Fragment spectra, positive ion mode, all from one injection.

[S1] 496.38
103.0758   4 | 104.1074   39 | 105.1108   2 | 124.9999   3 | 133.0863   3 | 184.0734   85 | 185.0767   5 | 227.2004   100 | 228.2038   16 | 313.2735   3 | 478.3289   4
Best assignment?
Not annotated. Eluted at 1662 s.

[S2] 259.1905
55.0551   10 "C4H7+" | 57.0707   35 "C4H9+" | 69.0707   10 "C5H9+" | 71.0863   35 | 81.0705   7 | 83.0498   13 "C5H7O+" | 83.0862   6 | 95.0861   9 | 97.1018   5 | 101.0602   100 "C5H9O2+" | 102.0635   6 | 107.0860   5 | 109.1016   7 | 111.0444   99 "C6H7O2+" | 112.0478   7 | 121.1015   5 | 129.0548   93 "C6H9O3+" | 130.0581   6 | 135.1169   6 | 141.9586   16 | 147.0651   20 "C6H11O4+" | 149.0233   4 | 159.9691   15 | 177.1638   16 | 179.0001   6 | 189.1638   15 | 205.1223   6 | 257.2667   7
Annotation?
Level 3: C14H26O4 | [M+H]+ | dibutyladipate or isomer | CCCCOC(=O)CCCCC(=O)OCCCC. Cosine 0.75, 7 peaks. Eluted at 1681 s.

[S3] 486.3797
57.0708   23 "C4H9+" | 58.0660   5 "C3H8N+" | 59.0500   8 "C3H7O+" | 71.0863   11 "C5H11+" | 73.0291   5 "C3H5O2+" | 73.0655   6 "C4H9O+" | 81.0706   4 "C6H9+" | 83.0862   4 "C6H11+" | 85.1018   7 "C6H13+" | 87.0447   10 "C4H7O2+" | 89.0603   60 | 95.0862   5 "C7H11+" | 113.0601   5 "C6H9O2+" | 121.0651   21 "C8H9O+" | 133.0861   20 | 144.1020   12 "C7H14NO2+" | 147.0805   5 "C10H11O+" | 165.0910   12 "C10H13O2+" | 227.2006   4 | 233.1897   8 | 236.1492   100 | 237.1527   9 | 277.2163   7 | 299.2570   4 | 313.2734   7 | 468.3681   13 | 469.3721   5 | 486.3786   18 "C27H52NO6+ precursor"
Identity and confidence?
Fragments are those of a lyso-DGTS or lyso-DGTA betaine lipid. Mass fits LDGTS 17:1, C27H51NO6, as [M+H]+. Eluted at 1737 s.

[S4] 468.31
104.1075   56 "C5H14NO+" | 105.0338   2 | 105.1107   3 | 109.1016   3 | 125.0001   3 | 133.0861   7 | 184.0734   74 "C5H15NO4P+" | 185.0771   4 | 227.2006   76 "C14H27O2+" | 228.2040   100 | 229.2065   13 | 249.9921   2 | 255.2319   10 | 285.2422   3 | 327.2890   2 | 450.2973   4
Best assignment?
[M+H]+ of LPC 14:0, C22H46NO7P (rule-based lipid annotation). Eluted at 1803 s.

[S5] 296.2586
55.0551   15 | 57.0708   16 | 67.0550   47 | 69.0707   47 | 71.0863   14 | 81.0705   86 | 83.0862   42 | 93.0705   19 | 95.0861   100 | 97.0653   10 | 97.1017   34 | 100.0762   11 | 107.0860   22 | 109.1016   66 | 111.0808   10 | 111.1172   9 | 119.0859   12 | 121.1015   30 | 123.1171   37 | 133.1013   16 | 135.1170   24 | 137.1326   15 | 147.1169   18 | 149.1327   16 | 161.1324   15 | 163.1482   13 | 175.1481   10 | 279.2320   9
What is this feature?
Not annotated. Eluted at 1869 s.

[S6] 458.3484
57.0707   13 "C4H9+" | 58.0660   5 "C3H8N+" | 59.0499   9 "C3H7O+" | 69.0706   4 "C5H9+" | 71.0863   24 "C5H11+" | 83.0861   3 | 85.1018   15 "C6H13+" | 87.0446   5 "C4H7O2+" | 89.0603   64 | 93.0705   3 | 95.0858   3 | 109.1014   3 | 113.0603   4 | 121.0650   28 "C8H9O+" | 125.0000   11 | 133.0649   3 | 133.0861   22 | 135.0806   18 "C9H11O+" | 144.1021   11 "C7H14NO2+" | 147.0802   3 | 165.0366   4 | 165.0911   16 "C10H13O2+" | 169.0257   3 | 236.1491   100 | 247.2055   7 | 277.1627   3 | 291.2311   3 | 442.3522   18
What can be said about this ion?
Fragments are those of a lyso-DGTS or lyso-DGTA betaine lipid. Mass fits LDGTS 15:1, C25H47NO6, as [M+H]+. The chain is known only by its carbons and double bonds. Eluted at 1873 s.

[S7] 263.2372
57.0708   29 "C4H9+" | 67.0550   50 "C5H7+" | 69.0706   20 "C5H9+" | 71.0863   17 | 79.0549   11 "C6H7+" | 81.0705   86 "C6H9+" | 83.0861   19 "C6H11+" | 85.1017   11 | 93.0705   20 "C7H9+" | 95.0861   100 "C7H11+" | 97.1017   11 | 107.0860   16 "C8H11+" | 109.1016   62 "C8H13+" | 119.0857   10 "C9H11+" | 121.1014   22 "C9H13+" | 123.1171   32 "C9H15+" | 133.1015   12 | 135.1169   15 "C10H15+" | 137.1328   13 | 141.9587   23 | 149.0233   14 | 149.1326   12 "C11H17+" | 151.1482   9 | 159.9691   15 | 161.1326   11 "C12H17+" | 163.1482   10 "C12H19+" | 245.2268   14 "C18H29+" | 263.2369   34 "C18H31O+ precursor"
Annotation?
Tentative: 2,4,6-Tri-tert-butylphenol (C18H30O, [M+H]+), CC(C)(C)c1cc(C(C)(C)C)c(O)c(C(C)(C)C)c1, or a close isomer. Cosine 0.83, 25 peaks. Eluted at 1911 s.

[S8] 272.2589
55.0551   17 "C4H7+" | 57.0707   100 "C4H9+" | 58.0660   13 "C3H8N+" | 62.0608   48 "C2H8NO+" | 67.0550   17 "C5H7+" | 69.0706   53 "C5H9+" | 71.0863   84 "C5H11+" | 72.0452   38 "C3H6NO+" | 81.0705   39 "C6H9+" | 83.0862   48 "C6H11+" | 85.1018   45 "C6H13+" | 90.0556   23 "C3H8NO2+" | 93.0705   14 "C7H9+" | 95.0861   52 "C7H11+" | 97.1017   34 "C7H13+" | 103.0757   11 "C5H11O2+" | 107.0859   17 "C8H11+" | 109.1016   37 "C8H13+" | 111.1172   13 "C8H15+" | 121.1014   19 "C9H13+" | 123.1170   15 "C9H15+" | 135.1169   19 "C10H15+" | 149.1325   12 "C11H17+" | 244.2634   56 | 245.2670   12 | 254.2478   25 | 270.2788   12 | 272.2584   23 "C16H34NO2+ precursor"
Annotation?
Lipid: NAE 14:0 (C16H33NO2, [M+H]+). Eluted at 1924 s.

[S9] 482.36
71.0863   4 "C5H11+" | 85.1018   4 "C6H13+" | 86.0970   12 "C5H12N+" | 87.0447   5 | 89.0603   22 | 104.1074   100 "C5H14NO+" | 105.1107   7 | 113.0601   5 | 115.0757   2 | 117.0913   4 | 125.0001   7 "C2H6O4P+" | 133.0860   12 | 184.0733   35 "C5H15NO4P+" | 185.0771   2 | 223.0636   6 | 225.0427   3 | 227.2004   5 | 228.2038   2 | 299.0613   7 | 300.0616   3 | 395.2766   3 | 482.3604   5 "C24H53NO6P+ precursor"
What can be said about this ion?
[M+H]+ of C24H52NO6P. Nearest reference: LPC O-16:0; the fit is partial. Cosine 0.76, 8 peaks. Eluted at 1978 s.

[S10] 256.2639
57.0707   5 "C4H9+" | 69.0706   1 "C5H9+" | 71.0498   1 "C4H7O+" | 71.0863   3 "C5H11+" | 74.0608   3 "C3H8NO+" | 81.0706   1 "C6H9+" | 83.0862   2 "C6H11+" | 85.1018   1 "C6H13+" | 86.0606   1 "C4H8NO+" | 88.0763   15 "C4H10NO+" | 89.0797   1 | 95.0861   1 | 97.1018   1 "C7H13+" | 100.0762   1 "C5H10NO+" | 102.0918   9 "C5H12NO+" | 103.0952   1 | 116.1073   3 "C6H14NO+" | 130.1230   1 "C7H16NO+" | 144.1383   1 "C8H18NO+" | 158.1539   1 "C9H20NO+" | 172.1694   1 "C10H22NO+" | 186.1852   1 "C11H24NO+" | 256.2634   100 "C16H34NO+ precursor"
What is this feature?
Palmitamide, C16H33NO, [M+H]+, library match (level 2). SMILES CCCCCCCCCCCCCCCC(N)=O Branching and double-bond position are not determined by this spectrum. (Lipids and lipid-like molecules / Fatty Acyls). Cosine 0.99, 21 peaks. Eluted at 2021 s.

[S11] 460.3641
57.0708   27 "C4H9+" | 59.0500   26 "C3H7O+" | 69.0707   15 "C5H9+" | 71.0499   13 "C4H7O+" | 71.0864   28 "C5H11+" | 73.0476   23 | 85.1019   17 "C6H13+" | 87.0447   23 "C4H7O2+" | 89.0603   93 | 91.0582   30 | 95.0861   12 "C7H11+" | 125.0002   33 | 133.0652   15 "C9H9O+" | 133.0861   24 | 135.0808   61 "C9H11O+" | 136.0839   24 | 144.1021   15 "C7H14NO2+" | 149.0236   17 | 165.0369   15 | 167.0551   30 "C5H11O6+" | 225.0428   17 | 236.1493   100 | 237.1526   16 | 256.2633   23 | 301.1460   47 | 319.1566   43 | 359.0284   41 | 442.3521   15
Annotation?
Lipid: LDGTS 15:0 (C25H49NO6, [M+H]+). Eluted at 2026 s.

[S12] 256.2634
55.0552   1 "C4H7+" | 57.0707   7 "C4H9+" | 67.0549   1 | 69.0707   5 "C5H9+" | 71.0863   4 "C5H11+" | 74.0608   3 "C3H8NO+" | 74.0972   1 | 81.0706   2 "C6H9+" | 83.0862   5 "C6H11+" | 85.1018   2 "C6H13+" | 86.0606   1 "C4H8NO+" | 88.0763   13 "C4H10NO+" | 95.0861   2 "C7H11+" | 97.0655   2 | 97.1018   3 "C7H13+" | 100.0762   2 "C5H10NO+" | 102.0918   8 "C5H12NO+" | 107.0858   1 | 109.1014   1 "C8H13+" | 111.1173   1 | 114.0916   1 | 116.1072   3 "C6H14NO+" | 121.1014   1 "C9H13+" | 125.0962   1 | 130.1229   1 "C7H16NO+" | 135.1168   2 | 149.1323   1 | 256.2633   100 "C16H34NO+ precursor"
Annotation?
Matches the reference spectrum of Palmitamide. Formula C16H33NO, ion [M+H]+, structure CCCCCCCCCCCCCCCC(N)=O. Lipid shorthand: FA 16:0 amide. The spectrum does not place double bonds or branches. Class: Fatty Acyls. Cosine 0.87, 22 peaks. Eluted at 2086 s.

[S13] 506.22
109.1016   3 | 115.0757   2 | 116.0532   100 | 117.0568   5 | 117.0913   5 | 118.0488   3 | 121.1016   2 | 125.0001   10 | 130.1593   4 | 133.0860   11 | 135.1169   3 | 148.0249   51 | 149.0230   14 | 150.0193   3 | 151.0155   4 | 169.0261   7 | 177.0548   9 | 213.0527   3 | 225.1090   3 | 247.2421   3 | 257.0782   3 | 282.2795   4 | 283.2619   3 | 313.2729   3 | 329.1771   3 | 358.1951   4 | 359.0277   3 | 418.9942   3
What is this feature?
Not annotated. Eluted at 2246 s.

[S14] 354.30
74.0607   35 | 74.0972   41 | 81.0705   10 "C6H9+" | 83.0862   13 "C6H11+" | 85.1017   5 "C6H13+" | 90.0555   100 "C3H8NO2+" | 95.0861   13 "C7H11+" | 97.0652   2 "C6H9O+" | 97.1020   11 "C7H13+" | 107.0859   3 "C8H11+" | 109.1015   8 "C8H13+" | 111.0806   3 "C7H11O+" | 111.1173   5 "C8H15+" | 114.0916   3 | 121.1012   8 "C9H13+" | 123.1173   6 "C9H15+" | 125.0966   2 "C8H13O+" | 135.1166   9 "C10H15+" | 149.1317   5 | 163.1476   3 | 247.2419   8 | 265.2521   6 | 282.2789   7 | 320.2561   29 | 352.2451   3
Best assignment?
C21H39NO3, [M+H]+: FA 18:1 amide of alanine or an isomer (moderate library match). Compound class: N-acyl amide. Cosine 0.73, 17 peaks. Eluted at 2344 s.

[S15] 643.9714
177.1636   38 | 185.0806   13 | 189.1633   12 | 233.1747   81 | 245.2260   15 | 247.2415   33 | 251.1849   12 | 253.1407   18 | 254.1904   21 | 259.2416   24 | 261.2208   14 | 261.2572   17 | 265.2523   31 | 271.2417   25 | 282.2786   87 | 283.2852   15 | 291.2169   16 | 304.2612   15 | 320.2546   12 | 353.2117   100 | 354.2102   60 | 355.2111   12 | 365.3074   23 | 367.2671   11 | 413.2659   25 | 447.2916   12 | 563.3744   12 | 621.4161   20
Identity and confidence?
No confident match or formula. Eluted at 2396 s.

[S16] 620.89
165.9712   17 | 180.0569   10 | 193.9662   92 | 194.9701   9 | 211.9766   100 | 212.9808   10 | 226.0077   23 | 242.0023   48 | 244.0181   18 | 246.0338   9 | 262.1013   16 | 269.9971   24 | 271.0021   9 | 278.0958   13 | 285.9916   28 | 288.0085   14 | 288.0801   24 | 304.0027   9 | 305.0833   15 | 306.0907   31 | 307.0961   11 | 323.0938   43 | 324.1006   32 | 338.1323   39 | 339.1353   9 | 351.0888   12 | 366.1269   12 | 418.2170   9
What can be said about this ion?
No confident match or formula. Eluted at 2411 s.

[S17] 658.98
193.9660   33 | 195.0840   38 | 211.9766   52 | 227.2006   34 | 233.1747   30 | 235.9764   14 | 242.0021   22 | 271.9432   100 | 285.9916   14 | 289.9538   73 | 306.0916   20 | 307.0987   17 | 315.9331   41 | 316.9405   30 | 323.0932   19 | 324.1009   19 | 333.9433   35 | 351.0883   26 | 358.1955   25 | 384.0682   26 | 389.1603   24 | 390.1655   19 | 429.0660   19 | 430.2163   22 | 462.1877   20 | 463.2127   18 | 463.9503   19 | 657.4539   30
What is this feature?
No confident match or formula. Eluted at 2435 s.

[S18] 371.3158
55.0551   7 "C4H7+" | 57.0707   22 "C4H9+ (*CCCC)" | 71.0863   28 "C5H11+" | 83.0498   8 "C5H7O+" | 101.0602   72 "C5H9O2+" | 102.0634   3 | 111.0444   85 "C6H7O2+" | 112.0478   5 | 129.0548   100 "C6H9O3+" | 130.0583   7 | 147.0652   14 "C6H11O4+"
Which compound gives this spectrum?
C22H42O4, seen as [M+H]+. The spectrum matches Di(2-ethylhexyl) adipate, CCCCC(CC)COC(=O)CCCCC(=O)OCC(CC)CCCC (MSI level 2). Class: Fatty Acyls. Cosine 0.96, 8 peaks. Eluted at 2456 s.

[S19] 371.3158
55.0551   6 "C4H7+" | 57.0707   21 "C4H9+ (*CCCC)" | 71.0863   29 "C5H11+" | 83.0498   8 "C5H7O+" | 101.0602   74 "C5H9O2+" | 102.0634   4 | 111.0444   81 "C6H7O2+" | 112.0478   5 | 129.0548   100 "C6H9O3+" | 130.0582   8 | 147.0652   14 "C6H11O4+"
What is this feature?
Putatively Di(2-ethylhexyl) adipate (C22H42O4, [M+H]+): C(C)CCC(CC)COC(=O)CCCCC(=O)OCC(CC)CCCC. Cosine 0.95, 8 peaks. Eluted at 2489 s.

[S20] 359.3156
55.0551   8 "C4H7+" | 57.0344   8 "C3H5O+" | 57.0708   97 "C4H9+" | 58.0740   4 | 67.0550   21 "C5H7+" | 69.0707   22 "C5H9+" | 71.0863   100 "C5H11+" | 72.0896   6 | 75.0446   4 "C3H7O2+" | 81.0705   41 "C6H9+" | 82.0738   3 | 83.0862   27 "C6H11+" | 85.1018   58 "C6H13+" | 86.1051   3 | 89.0603   4 | 95.0861   64 "C7H11+" | 96.0893   5 | 97.1017   24 "C7H13+" | 99.1174   4 "C7H15+" | 101.0603   2 | 103.0756   3 "C5H11O2+" | 109.1015   29 "C8H13+" | 110.1051   3 | 111.1172   9 "C8H15+" | 123.1170   12 "C9H15+" | 129.0550   3 | 137.1324   3 "C10H17+" | 341.3046   5
Identity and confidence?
C21H42O4, seen as [M+H]+: MG 18:0. Eluted at 2499 s.

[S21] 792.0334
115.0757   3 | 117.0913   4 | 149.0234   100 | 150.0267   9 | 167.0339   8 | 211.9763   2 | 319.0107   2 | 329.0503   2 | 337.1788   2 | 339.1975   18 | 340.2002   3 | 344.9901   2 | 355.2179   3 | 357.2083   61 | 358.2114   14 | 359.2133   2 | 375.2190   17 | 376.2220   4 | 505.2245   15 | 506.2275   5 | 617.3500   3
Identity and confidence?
Unassigned. Eluted at 2511 s.

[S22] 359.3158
55.0551   10 "C4H7+" | 57.0343   9 "C3H5O+" | 57.0707   100 "C4H9+" | 58.0741   5 | 67.0550   24 "C5H7+" | 69.0707   20 "C5H9+" | 71.0863   95 "C5H11+" | 72.0896   5 | 75.0447   4 "C3H7O2+" | 81.0705   37 "C6H9+" | 82.0738   3 | 83.0862   24 "C6H11+" | 85.1018   59 "C6H13+" | 86.1052   3 | 89.0604   3 | 95.0861   62 "C7H11+" | 96.0893   5 | 97.1017   24 "C7H13+" | 99.1172   3 "C7H15+" | 101.0602   5 | 103.0759   3 "C5H11O2+" | 109.1015   32 "C8H13+" | 111.0443   6 | 111.1172   9 "C8H15+" | 123.1170   11 "C9H15+" | 129.0548   8 | 137.1329   3 "C10H17+" | 341.3041   4
Annotation?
C21H42O4, seen as [M+H]+: MG 18:0. Belongs to monoacylglycerol. Eluted at 2520 s.

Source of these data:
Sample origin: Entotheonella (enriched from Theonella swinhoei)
MS platform: Q Exactive
Project: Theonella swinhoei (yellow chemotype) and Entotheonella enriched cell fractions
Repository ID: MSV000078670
